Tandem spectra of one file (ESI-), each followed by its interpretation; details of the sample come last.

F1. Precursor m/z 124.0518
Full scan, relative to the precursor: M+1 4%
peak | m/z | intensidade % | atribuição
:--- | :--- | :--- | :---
1 | 41.015 | 100 | 
2 | 41.999 | 15 | CNO-
3 | 66.010 | 13 | 
4 | 82.030 | 18 | C4H4NO-
5 | 82.041 | 39 | C3H4N3-
6 | 114.867 | 10 | 
7 | 124.052 | 30 | C5H6N3O- (precursor)
Result: C5H6N3O-; most likely C5H7N3O as [M-H]-. No structure assigned. Elutes at 19.4 min. CE 77.
Candidates for C5H7N3O [M-H]-, with the chance of each: CC1=NC(=N)NC(=O)C1 (in silico) 6%; 6-amino-2-imino-3H-pyridin-4-ol, N=C1CC(O)=CC(N)=N1 4%; not listed 90%

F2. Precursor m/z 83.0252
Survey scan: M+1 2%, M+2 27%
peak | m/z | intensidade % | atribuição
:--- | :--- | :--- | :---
1 | 40.007 | 9 | 
2 | 40.019 | 9 | C2H2N-
3 | 41.015 | 39 | 
4 | 41.999 | 11 | CNO-
5 | 59.914 | 3 | 
6 | 68.002 | 11 | C2N2O-•
7 | 83.025 | 100 | C3H3N2O- (precursor)
Result: Composition C3H3N2O-; not identified further. Elutes at 19.5 min. CE 77.

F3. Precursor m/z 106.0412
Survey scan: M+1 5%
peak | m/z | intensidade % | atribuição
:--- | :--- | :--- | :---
1 | 41.015 | 57 | 
2 | 64.019 | 10 | C4H2N-
3 | 65.015 | 11 | C3HN2-
4 | 106.041 | 100 | C5H4N3- (precursor)
Result: C5H4N3-; most likely C5H5N3 as [M-H]-. No structure assigned. Elutes at 19.5 min. CE 77.
Candidates for C5H5N3 [M-H]-, with the chance of each: 5-ethynyl-1H-imidazol-2-amine, C#Cc1cnc(N)[nH]1 10%; CC(CC#N)=NC#N (in silico) 4%; not listed 86%

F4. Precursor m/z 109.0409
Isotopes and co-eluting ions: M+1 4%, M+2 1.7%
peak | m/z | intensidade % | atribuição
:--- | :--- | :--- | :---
1 | 40.019 | 7 | C2H2N-
2 | 41.999 | 9 | CNO-
3 | 43.908 | 4 | 
4 | 50.004 | 16 | C3N-
5 | 58.030 | 11 | 
6 | 65.015 | 8 | C3HN2-
7 | 67.030 | 100 | C3H3N2-
8 | 82.030 | 23 | C4H4NO-
9 | 83.065 | 4 | 
10 | 109.041 | 86 | C5H5N2O- (precursor)
Result: C5H5N2O-; most likely C5H6N2O as [M-H]-. No structure assigned. Elutes at 19.5 min. CE 77.
Candidates for C5H6N2O [M-H]-, with the chance of each: N-[(Z)-2-cyanoethenyl]acetamide, CC(=O)NC=CC#N 30%; N-(1-cyanoethenyl)acetamide, C=C(C#N)NC(C)=O 8%; not listed 62%

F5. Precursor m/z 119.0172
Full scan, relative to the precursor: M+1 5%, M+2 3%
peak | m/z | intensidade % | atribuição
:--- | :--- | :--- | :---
1 | 49.981 | 4 | 
2 | 59.967 | 13 | 
3 | 60.975 | 14 | CHOS-
4 | 65.014 | 3 | 
5 | 76.970 | 61 | CHO2S-
6 | 92.025 | 4 | 
7 | 94.981 | 5 | 
8 | 101.007 | 8 | C4H5OS-
9 | 119.017 | 100 | C4H7O2S- (precursor)
Result: Ion formula probably C4H7O2S-. Elutes at 19.5 min. CE 77.

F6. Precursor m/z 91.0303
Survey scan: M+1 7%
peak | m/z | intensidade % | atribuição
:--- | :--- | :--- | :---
1 | 50.004 | 42 | C3N-
2 | 64.019 | 14 | C4H2N-
3 | 86.950 | 15 | 
4 | 91.030 | 100 | C5H3N2- (precursor)
Result: C5H3N2-; most likely C5H4N2 as [M-H]-. No structure assigned. Elutes at 19.5 min. CE 77.
Candidates for C5H4N2 [M-H]-, with the chance of each: Pyrrole-2-carbonitrile, N#Cc1ccc[nH]1 26%; 1H-pyrrole-3-carbonitrile, N#Cc1cc[nH]c1 9%; 4-isocyanobuta-1,3-dien-1-imine, [C-]#[N+]C=CC=C=N 4%; not listed 61%

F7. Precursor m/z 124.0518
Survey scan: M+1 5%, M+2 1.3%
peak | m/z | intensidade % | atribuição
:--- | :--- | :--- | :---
1 | 41.015 | 100 | 
2 | 46.984 | 16 | 
3 | 60.946 | 12 | 
4 | 82.030 | 44 | C4H4NO-
5 | 82.041 | 71 | C3H4N3-
6 | 97.001 | 14 | 
7 | 105.121 | 14 | 
8 | 124.052 | 36 | C5H6N3O- (precursor)
Result: Composition C5H6N3O-; not identified further. Elutes at 19.5 min. CE 77.

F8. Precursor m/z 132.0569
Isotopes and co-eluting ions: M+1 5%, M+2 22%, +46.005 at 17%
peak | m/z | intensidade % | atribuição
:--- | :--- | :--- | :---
1 | 40.019 | 13 | C2H2N-
2 | 50.004 | 19 | C3N-
3 | 64.020 | 14 | C4H2N-
4 | 65.015 | 27 | C3HN2-
5 | 67.030 | 87 | C3H3N2-
6 | 81.046 | 25 | 
7 | 90.035 | 9 | C6H4N-
8 | 91.030 | 100 | C5H3N2-
9 | 101.035 | 7 | 
10 | 105.046 | 29 | C6H5N2-
11 | 121.120 | 8 | 
12 | 132.057 | 95 | C7H6N3- (precursor)
Result: C7H6N3-; most likely C7H7N3 as [M-H]-. No structure assigned. Elutes at 19.5 min. CE 77.
Candidates for C7H7N3 [M-H]-, with the chance of each: imidazo[1,2-a]pyridin-5-amine, Nc1cccc2nccn12 9%; 1-(1H-pyrrol-2-yl)imidazole, c1c[nH]c(-n2ccnc2)c1 8%; 1-(1H-pyrrol-3-yl)imidazole, c1cn(-c2cc[nH]c2)cn1 3%; not listed 80%

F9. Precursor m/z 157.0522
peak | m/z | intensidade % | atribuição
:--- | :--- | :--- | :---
1 | 44.900 | 20 | 
2 | 59.014 | 99 | 
3 | 65.015 | 61 | C3HN2-
4 | 79.056 | 22 | 
5 | 130.041 | 100 | C7H4N3-
6 | 157.052 | 89 | C8H5N4- (precursor)
Result: C8H5N4-; most likely C8H6N4 as [M-H]-. No structure assigned. Elutes at 19.5 min. CE 77.
Candidates for C8H6N4 [M-H]-, with the chance of each: [3-(cyanoamino)phenyl]cyanamide, N#CNc1cccc(NC#N)c1 6%; [2-(cyanoamino)phenyl]cyanamide, N#CNc1ccccc1NC#N 6%; quinoxaline-2,3-diimine, N=C1N=c2ccccc2=NC1=N 5%; [4-(cyanoamino)phenyl]cyanamide, N#CNc1ccc(NC#N)cc1 4%; not listed 79%

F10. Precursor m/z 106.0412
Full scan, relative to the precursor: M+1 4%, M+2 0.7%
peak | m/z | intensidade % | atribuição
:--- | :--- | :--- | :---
1 | 41.015 | 20 | 
2 | 64.019 | 4 | C4H2N-
3 | 65.015 | 5 | C3HN2-
4 | 106.041 | 100 | C5H4N3- (precursor)
Result: Composition C5H4N3-; not identified further. Elutes at 19.5 min. CE 77.

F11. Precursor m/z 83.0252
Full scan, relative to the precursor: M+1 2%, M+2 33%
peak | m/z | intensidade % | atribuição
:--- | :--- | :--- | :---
1 | 40.007 | 6 | 
2 | 40.019 | 8 | C2H2N-
3 | 41.015 | 42 | 
4 | 41.999 | 17 | CNO-
5 | 47.903 | 3 | 
6 | 68.002 | 8 | C2N2O-•
7 | 83.025 | 100 | C3H3N2O- (precursor)
Result: C3H3N2O-; most likely C3H4N2O as [M-H]-. No structure assigned. Elutes at 19.5 min. CE 77.
Candidates for C3H4N2O [M-H]-, with the chance of each: N-cyanoacetamide, CC(=O)NC#N 31%; not listed 69%

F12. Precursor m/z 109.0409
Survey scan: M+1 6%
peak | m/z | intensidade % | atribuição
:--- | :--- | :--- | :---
1 | 40.019 | 10 | C2H2N-
2 | 41.999 | 15 | CNO-
3 | 44.026 | 8 | 
4 | 50.004 | 17 | C3N-
5 | 58.030 | 9 | 
6 | 65.015 | 9 | C3HN2-
7 | 67.030 | 100 | C3H3N2-
8 | 82.030 | 26 | C4H4NO-
9 | 109.041 | 72 | C5H5N2O- (precursor)
Result: C5H5N2O-; most likely C5H6N2O as [M-H]-. No structure assigned. Elutes at 19.5 min. CE 77.
Candidates for C5H6N2O [M-H]-, with the chance of each: N-[(Z)-2-cyanoethenyl]acetamide, CC(=O)NC=CC#N 30%; N-(1-cyanoethenyl)acetamide, C=C(C#N)NC(C)=O 8%; not listed 62%

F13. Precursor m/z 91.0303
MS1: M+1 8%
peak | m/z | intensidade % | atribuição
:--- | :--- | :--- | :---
1 | 40.019 | 28 | 
2 | 50.004 | 57 | C3N-
3 | 64.007 | 37 | C3N2-•
4 | 70.898 | 11 | 
5 | 91.030 | 100 | C5H3N2- (precursor)
Result: Composition C5H3N2-; not identified further. Elutes at 19.5 min. CE 77.

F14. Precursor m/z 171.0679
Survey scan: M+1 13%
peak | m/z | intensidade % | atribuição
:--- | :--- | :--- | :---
1 | 65.015 | 17 | C3HN2-
2 | 89.015 | 17 | 
3 | 105.046 | 17 | C6H5N2-
4 | 144.057 | 48 | C8H6N3-
5 | 171.068 | 100 | C9H7N4- (precursor)
Result: Composition C9H7N4-; not identified further. Elutes at 19.6 min. CE 77.

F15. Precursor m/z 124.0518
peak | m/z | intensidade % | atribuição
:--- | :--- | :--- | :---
1 | 41.015 | 100 | 
2 | 41.999 | 16 | CNO-
3 | 65.015 | 19 | C3HN2-
4 | 66.957 | 14 | 
5 | 82.030 | 28 | C4H4NO-
6 | 82.042 | 43 | C3H4N3-
7 | 124.052 | 51 | C5H6N3O- (precursor)
Result: Composition C5H6N3O-; not identified further. Elutes at 19.6 min. CE 77.

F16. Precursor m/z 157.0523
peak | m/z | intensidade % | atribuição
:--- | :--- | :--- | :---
1 | 59.014 | 40 | 
2 | 65.015 | 29 | C3HN2-
3 | 71.972 | 11 | 
4 | 89.015 | 22 | 
5 | 91.030 | 10 | C5H3N2-
6 | 115.030 | 30 | 
7 | 130.041 | 87 | C7H4N3-
8 | 157.053 | 100 | C8H5N4- (precursor)
Result: C8H5N4-; most likely C8H6N4 as [M-H]-. No structure assigned. Elutes at 19.6 min. CE 77.
Candidates for C8H6N4 [M-H]-, with the chance of each: [3-(cyanoamino)phenyl]cyanamide, N#CNc1cccc(NC#N)c1 6%; [2-(cyanoamino)phenyl]cyanamide, N#CNc1ccccc1NC#N 6%; quinoxaline-2,3-diimine, N=C1N=c2ccccc2=NC1=N 5%; [4-(cyanoamino)phenyl]cyanamide, N#CNc1ccc(NC#N)cc1 4%; not listed 79%

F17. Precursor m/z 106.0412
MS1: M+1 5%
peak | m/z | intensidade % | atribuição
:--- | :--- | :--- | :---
1 | 41.015 | 38 | 
2 | 64.019 | 8 | C4H2N-
3 | 65.015 | 9 | C3HN2-
4 | 79.030 | 1 | 
5 | 106.041 | 100 | C5H4N3- (precursor)
Result: C5H4N3-; most likely C5H5N3 as [M-H]-. No structure assigned. Elutes at 19.6 min. CE 77.
Candidates for C5H5N3 [M-H]-, with the chance of each: 5-ethynyl-1H-imidazol-2-amine, C#Cc1cnc(N)[nH]1 10%; CC(CC#N)=NC#N (in silico) 4%; not listed 86%

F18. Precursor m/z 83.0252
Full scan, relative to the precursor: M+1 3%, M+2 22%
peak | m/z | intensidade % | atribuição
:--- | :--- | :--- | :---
1 | 40.007 | 6 | 
2 | 40.019 | 5 | C2H2N-
3 | 41.015 | 31 | 
4 | 41.999 | 13 | CNO-
5 | 68.002 | 6 | C2N2O-•
6 | 83.025 | 100 | C3H3N2O- (precursor)
Result: C3H3N2O-; most likely C3H4N2O as [M-H]-. No structure assigned. Elutes at 19.6 min. CE 77.
Candidates for C3H4N2O [M-H]-, with the chance of each: N-cyanoacetamide, CC(=O)NC#N 31%; not listed 69%

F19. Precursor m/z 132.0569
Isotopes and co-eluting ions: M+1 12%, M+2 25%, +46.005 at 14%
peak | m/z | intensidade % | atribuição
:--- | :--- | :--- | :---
1 | 40.019 | 42 | C2H2N-
2 | 50.004 | 32 | C3N-
3 | 65.015 | 100 | C3HN2-
4 | 67.030 | 98 | C3H3N2-
5 | 81.046 | 33 | 
6 | 91.030 | 77 | C5H3N2-
7 | 105.046 | 60 | C6H5N2-
8 | 132.057 | 89 | C7H6N3- (precursor)
Result: C7H6N3-; most likely C7H7N3 as [M-H]-. No structure assigned. Elutes at 19.6 min. CE 77.
Candidates for C7H7N3 [M-H]-, with the chance of each: imidazo[1,2-a]pyridin-5-amine, Nc1cccc2nccn12 9%; 1-(1H-pyrrol-2-yl)imidazole, c1c[nH]c(-n2ccnc2)c1 8%; 1-(1H-pyrrol-3-yl)imidazole, c1cn(-c2cc[nH]c2)cn1 3%; not listed 80%

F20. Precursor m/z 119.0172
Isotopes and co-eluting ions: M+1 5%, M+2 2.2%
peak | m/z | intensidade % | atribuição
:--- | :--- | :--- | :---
1 | 59.967 | 6 | 
2 | 60.975 | 10 | CHOS-
3 | 65.015 | 3 | 
4 | 76.970 | 53 | CHO2S-
5 | 90.878 | 2 | 
6 | 101.007 | 5 | C4H5OS-
7 | 119.017 | 100 | C4H7O2S- (precursor)
Result: Ion formula probably C4H7O2S-. Elutes at 19.6 min. CE 77.

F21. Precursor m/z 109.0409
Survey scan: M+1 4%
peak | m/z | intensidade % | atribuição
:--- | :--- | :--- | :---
1 | 40.019 | 25 | C2H2N-
2 | 41.999 | 30 | CNO-
3 | 50.004 | 27 | C3N-
4 | 58.030 | 8 | 
5 | 65.015 | 18 | C3HN2-
6 | 67.030 | 100 | C3H3N2-
7 | 68.014 | 15 | C3H2NO-
8 | 82.030 | 28 | C4H4NO-
9 | 82.940 | 7 | 
10 | 109.041 | 89 | C5H5N2O- (precursor)
Result: C5H5N2O-; most likely C5H6N2O as [M-H]-. No structure assigned. Elutes at 19.6 min. CE 77.
Candidates for C5H6N2O [M-H]-, with the chance of each: N-[(Z)-2-cyanoethenyl]acetamide, CC(=O)NC=CC#N 30%; N-(1-cyanoethenyl)acetamide, C=C(C#N)NC(C)=O 8%; not listed 62%

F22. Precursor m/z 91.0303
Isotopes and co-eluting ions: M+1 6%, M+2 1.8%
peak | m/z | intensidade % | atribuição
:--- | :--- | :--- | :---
1 | 40.019 | 33 | 
2 | 50.004 | 76 | C3N-
3 | 64.007 | 25 | C3N2-•
4 | 64.020 | 20 | C4H2N-
5 | 65.069 | 10 | 
6 | 91.030 | 100 | C5H3N2- (precursor)
Result: Composition C5H3N2-; not identified further. Elutes at 19.6 min. CE 77.

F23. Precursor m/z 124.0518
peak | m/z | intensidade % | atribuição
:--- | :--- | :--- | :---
1 | 41.015 | 100 | 
2 | 41.999 | 11 | CNO-
3 | 66.010 | 14 | 
4 | 76.045 | 9 | 
5 | 82.030 | 20 | C4H4NO-
6 | 82.041 | 59 | C3H4N3-
7 | 124.052 | 32 | C5H6N3O- (precursor)
Result: C5H6N3O-; most likely C5H7N3O as [M-H]-. No structure assigned. Elutes at 19.6 min. CE 77.
Candidates for C5H7N3O [M-H]-, with the chance of each: CC1=NC(=N)NC(=O)C1 (in silico) 6%; 6-amino-2-imino-3H-pyridin-4-ol, N=C1CC(O)=CC(N)=N1 4%; not listed 90%

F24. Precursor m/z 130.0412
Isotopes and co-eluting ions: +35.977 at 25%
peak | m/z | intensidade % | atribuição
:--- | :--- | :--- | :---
1 | 49.999 | 8 | 
2 | 64.007 | 14 | C3N2-•
3 | 65.015 | 32 | C3HN2-
4 | 130.041 | 100 | C7H4N3- (precursor)
Result: C7H4N3-; most likely C7H5N3 as [M-H]-. No structure assigned. Elutes at 19.6 min. CE 77.
Candidates for C7H5N3 [M-H]-, with the chance of each: 2-(1,3-dihydropyrrol-2-ylidene)propanedinitrile, N#CC(C#N)=C1CC=CN1 12%; not listed 88%

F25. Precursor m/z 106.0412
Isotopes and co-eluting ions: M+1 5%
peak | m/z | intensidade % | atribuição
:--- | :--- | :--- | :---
1 | 41.015 | 84 | 
2 | 48.898 | 1 | 
3 | 64.007 | 3 | 
4 | 64.020 | 7 | C4H2N-
5 | 65.015 | 12 | C3HN2-
6 | 79.030 | 1 | 
7 | 106.041 | 100 | C5H4N3- (precursor)
Result: Composition C5H4N3-; not identified further. Elutes at 19.6 min. CE 77.

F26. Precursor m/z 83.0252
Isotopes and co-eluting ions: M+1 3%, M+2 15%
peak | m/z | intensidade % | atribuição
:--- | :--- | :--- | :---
1 | 40.007 | 10 | 
2 | 40.019 | 12 | C2H2N-
3 | 41.015 | 44 | 
4 | 41.999 | 16 | CNO-
5 | 65.015 | 3 | C3HN2-
6 | 68.002 | 8 | C2N2O-•
7 | 83.025 | 100 | C3H3N2O- (precursor)
Result: Composition C3H3N2O-; not identified further. Elutes at 19.6 min. CE 77.

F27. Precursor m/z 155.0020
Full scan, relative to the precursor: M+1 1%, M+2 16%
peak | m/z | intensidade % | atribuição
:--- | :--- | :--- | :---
1 | 59.014 | 87 | C2H3O2-
2 | 64.949 | 83 | 
3 | 72.890 | 75 | 
4 | 76.970 | 100 | CHO2S-
Result: Composition C3H7O5S-; not identified further. Elutes at 19.6 min. CE 77.
Candidates for C3H8O5S [M-H]-, with the chance of each: methyl 2,2-dihydroxyethanesulfonate, COS(=O)(=O)CC(O)O 10%; LLQ, O=S(=O)(O)CC(O)CO 3%; not listed 87%

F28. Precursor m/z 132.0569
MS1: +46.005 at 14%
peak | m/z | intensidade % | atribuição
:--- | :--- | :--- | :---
1 | 65.015 | 18 | C3HN2-
2 | 67.030 | 47 | C3H3N2-
3 | 81.046 | 15 | 
4 | 91.030 | 71 | C5H3N2-
5 | 105.046 | 22 | C6H5N2-
6 | 132.057 | 100 | C7H6N3- (precursor)
Result: C7H6N3-; most likely C7H7N3 as [M-H]-. No structure assigned. Elutes at 19.6 min. CE 77.
Candidates for C7H7N3 [M-H]-, with the chance of each: imidazo[1,2-a]pyridin-5-amine, Nc1cccc2nccn12 9%; 1-(1H-pyrrol-2-yl)imidazole, c1c[nH]c(-n2ccnc2)c1 8%; 1-(1H-pyrrol-3-yl)imidazole, c1cn(-c2cc[nH]c2)cn1 3%; not listed 80%

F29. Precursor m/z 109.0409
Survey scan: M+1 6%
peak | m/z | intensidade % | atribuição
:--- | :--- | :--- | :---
1 | 40.019 | 5 | C2H2N-
2 | 41.999 | 6 | CNO-
3 | 50.004 | 13 | C3N-
4 | 58.030 | 14 | 
5 | 65.015 | 5 | C3HN2-
6 | 67.030 | 100 | C3H3N2-
7 | 68.014 | 6 | C3H2NO-
8 | 82.030 | 22 | C4H4NO-
9 | 109.041 | 69 | C5H5N2O- (precursor)
Result: C5H5N2O-; most likely C5H6N2O as [M-H]-. No structure assigned. Elutes at 19.7 min. CE 77.
Candidates for C5H6N2O [M-H]-, with the chance of each: N-[(Z)-2-cyanoethenyl]acetamide, CC(=O)NC=CC#N 30%; N-(1-cyanoethenyl)acetamide, C=C(C#N)NC(C)=O 8%; not listed 62%

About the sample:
Organism or sample type: Escherichia coli
Acquired on: Thermo Orbitrap Exploris 240
Sample: material: bacterial cell pellet; strain: clinical isolate; time: 2 h; treatment: untreated growth control
Title: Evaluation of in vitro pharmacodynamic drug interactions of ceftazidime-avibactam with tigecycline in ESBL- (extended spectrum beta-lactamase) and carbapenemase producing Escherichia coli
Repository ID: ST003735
